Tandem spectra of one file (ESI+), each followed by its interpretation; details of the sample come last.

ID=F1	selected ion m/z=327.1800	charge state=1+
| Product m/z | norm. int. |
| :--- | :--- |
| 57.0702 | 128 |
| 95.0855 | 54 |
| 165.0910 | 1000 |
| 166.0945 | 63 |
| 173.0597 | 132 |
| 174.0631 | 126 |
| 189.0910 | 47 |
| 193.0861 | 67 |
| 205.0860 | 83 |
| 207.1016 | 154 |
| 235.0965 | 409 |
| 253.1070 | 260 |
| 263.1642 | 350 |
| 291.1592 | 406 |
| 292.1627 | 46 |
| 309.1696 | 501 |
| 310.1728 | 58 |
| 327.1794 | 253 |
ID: Composition C17H27O6+; not identified further. Retention 4.4 min.
Fragment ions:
57.0702 C4H9+
95.0855 C7H11+
165.0910 C10H13O2+ loss of C7H14O4
173.0597 C11H9O2+ loss of C6H18O4
193.0861 C11H13O3+ loss of C6H14O3
207.1016 C12H15O3+ loss of C5H12O3
253.1070 C13H17O5+ loss of C4H10O
263.1642 C16H23O3+ loss of CH2O2 + H2O
291.1592 C17H23O4+ loss of 2 H2O
309.1696 C17H25O5+ loss of H2O
327.1794 precursor

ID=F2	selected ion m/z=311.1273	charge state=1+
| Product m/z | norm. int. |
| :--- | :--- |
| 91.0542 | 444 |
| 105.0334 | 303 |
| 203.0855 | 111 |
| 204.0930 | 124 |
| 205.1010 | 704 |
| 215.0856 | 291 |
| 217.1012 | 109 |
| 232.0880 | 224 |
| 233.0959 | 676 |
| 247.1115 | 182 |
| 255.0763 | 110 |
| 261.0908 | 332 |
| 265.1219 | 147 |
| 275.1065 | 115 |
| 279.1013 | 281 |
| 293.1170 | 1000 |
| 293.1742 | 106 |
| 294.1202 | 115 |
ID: Composition C19H19O4+; not identified further. Retention 4.4 min.
Fragment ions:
91.0542 C7H7+
105.0334 C7H5O+
203.0855 C16H11+ loss of C3H8O4
204.0930 C16H12+•
205.1010 C16H13+ loss of C3H6O4
215.0856 C17H11+ loss of C2H8O4
217.1012 C17H13+ loss of C2H6O4
232.0880 C17H12O+•
233.0959 C17H13O+ loss of C2H6O3
247.1115 C18H15O+ loss of CH2O2 + H2O
261.0908 C18H13O2+ loss of CH6O2
265.1219 C18H17O2+ loss of CH2O2
275.1065 C19H15O2+ loss of 2 H2O
279.1013 C18H15O3+ loss of CH4O
293.1170 C19H17O3+ loss of H2O

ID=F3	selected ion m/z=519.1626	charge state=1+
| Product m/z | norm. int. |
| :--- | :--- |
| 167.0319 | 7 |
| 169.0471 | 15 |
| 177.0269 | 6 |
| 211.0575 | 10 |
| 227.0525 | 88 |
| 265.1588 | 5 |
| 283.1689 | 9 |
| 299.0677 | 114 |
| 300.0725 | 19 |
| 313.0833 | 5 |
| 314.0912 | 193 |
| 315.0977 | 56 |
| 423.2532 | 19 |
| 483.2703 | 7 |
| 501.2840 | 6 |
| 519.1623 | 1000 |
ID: C27H28NaO9+; most likely C27H28O9 as [M+Na]+. No structure assigned. Likely class: Benzene and substituted derivatives. Retention 4.5 min.
Fragment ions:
169.0471 C6H10NaO4+
211.0575 C8H12NaO5+
227.0525 C8H12NaO6+
283.1689 C19H23O2+
299.0677 C18H12NaO3+
314.0912 C19H15NaO3+•
519.1623 precursor

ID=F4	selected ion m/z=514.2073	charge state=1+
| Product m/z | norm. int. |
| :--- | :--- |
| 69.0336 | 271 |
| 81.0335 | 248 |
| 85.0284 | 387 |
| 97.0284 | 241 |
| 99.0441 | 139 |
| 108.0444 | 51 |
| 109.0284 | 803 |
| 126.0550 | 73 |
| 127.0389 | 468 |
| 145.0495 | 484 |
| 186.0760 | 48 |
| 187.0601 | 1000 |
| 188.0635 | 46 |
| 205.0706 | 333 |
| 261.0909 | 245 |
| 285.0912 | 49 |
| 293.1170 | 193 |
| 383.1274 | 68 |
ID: C27H32NO9+; most likely C27H28O9 as [M+NH4]+. No structure assigned. Likely class: Benzene and substituted derivatives. Retention 4.5 min.
Fragment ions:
69.0336 C4H5O+
81.0335 C5H5O+
85.0284 C4H5O2+
97.0284 C5H5O2+
99.0441 C5H7O2+
109.0284 C6H5O2+
127.0389 C6H7O3+
145.0495 C6H9O4+
186.0760 C8H12NO4+
187.0601 C8H11O5+
205.0706 C8H13O6+
261.0909 C18H13O2+
293.1170 C19H17O3+
383.1274 C25H19O4+ loss of C2H13NO5

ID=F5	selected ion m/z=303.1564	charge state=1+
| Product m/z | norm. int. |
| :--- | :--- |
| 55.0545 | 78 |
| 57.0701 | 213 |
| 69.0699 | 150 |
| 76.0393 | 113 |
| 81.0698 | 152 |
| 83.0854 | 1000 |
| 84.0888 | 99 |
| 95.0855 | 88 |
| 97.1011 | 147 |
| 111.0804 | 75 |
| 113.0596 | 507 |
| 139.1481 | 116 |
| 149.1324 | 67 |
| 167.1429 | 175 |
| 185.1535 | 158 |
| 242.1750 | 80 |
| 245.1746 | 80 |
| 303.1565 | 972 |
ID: Composition C16H24NaO4+; not identified further. Another ion of the same compound would help confirm this. Retention 4.6 min.
Fragment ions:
55.0545 C4H7+
57.0701 C4H9+
69.0699 C5H9+
81.0698 C6H9+
83.0854 C6H11+
95.0855 C7H11+
97.1011 C7H13+
111.0804 C7H11O+ loss of C9H13NaO3
113.0596 C6H9O2+ loss of C10H15NaO2
139.1481 C10H19+ loss of C6H5NaO4
149.1324 C11H17+ loss of C5H7NaO4
167.1429 C11H19O+ loss of C5H5NaO3
185.1535 C11H21O2+ loss of C5H3NaO2
303.1565 precursor

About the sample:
Organism: Alternaria
Instrument: Q Exactive
This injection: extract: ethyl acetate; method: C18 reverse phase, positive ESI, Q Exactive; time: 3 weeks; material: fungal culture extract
Title: Chemical and Genetic Fungal Diversity
